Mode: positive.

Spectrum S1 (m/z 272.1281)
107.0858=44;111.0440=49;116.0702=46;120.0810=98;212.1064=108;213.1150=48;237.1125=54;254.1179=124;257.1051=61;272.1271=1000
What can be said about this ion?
Composition C16H18NO3+; not identified further. Estimated probability 0.96. It comes off at 4.8 min.
Assigned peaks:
- 272.1271 C16H18NO3+ (precursor)
- 257.1051 C15H15NO3+•
- 254.1179 C16H16NO2+ loss of H2O
- 213.1150 C14H15NO+•
- 212.1064 C14H14NO+ loss of C2H4O2
- 120.0810 C8H10N+
- 116.0702 C5H10NO2+
- 111.0440 C6H7O2+
- 107.0858 C8H11+

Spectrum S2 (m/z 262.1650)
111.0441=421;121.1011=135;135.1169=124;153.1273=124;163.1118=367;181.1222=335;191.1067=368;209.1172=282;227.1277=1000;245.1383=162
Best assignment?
Tentative: 4-Oxododecanedioic acid (C12H20O5, [M+NH4]+), O=C(O)CCCCCCCC(=O)CCC(=O)O, or a close isomer. Class: Organic acids and derivatives > Keto acids and derivatives. It comes off at 4.8 min.
Assigned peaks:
- 227.1277 C12H19O4+ loss of H2O + NH3
- 209.1172 C12H17O3+ loss of 2 H2O + NH3
- 191.1067 C12H15O2+ loss of H9NO3
- 181.1222 C11H17O2+ loss of CH7NO3
- 163.1118 C11H15O+ loss of CH9NO4
- 153.1273 C10H17O+
- 135.1169 C10H15+
- 121.1011 C9H13+
- 111.0441 C6H7O2+

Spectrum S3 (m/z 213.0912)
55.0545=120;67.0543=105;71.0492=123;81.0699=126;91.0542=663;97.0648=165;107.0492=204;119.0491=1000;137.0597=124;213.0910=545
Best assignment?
Composition C14H13O2+; not identified further. Estimated probability 1.00. It comes off at 4.8 min.
Assigned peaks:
- 213.0910 C14H13O2+ (precursor)
- 137.0597 C8H9O2+ loss of C6H4
- 119.0491 C8H7O+ loss of C6H6O
- 107.0492 C7H7O+
- 97.0648 C6H9O+
- 91.0542 C7H7+
- 81.0699 C6H9+
- 71.0492 C4H7O+
- 67.0543 C5H7+
- 55.0545 C4H7+

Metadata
Organism or sample type: Mus musculus
Mass spectrometer: Q Exactive
Data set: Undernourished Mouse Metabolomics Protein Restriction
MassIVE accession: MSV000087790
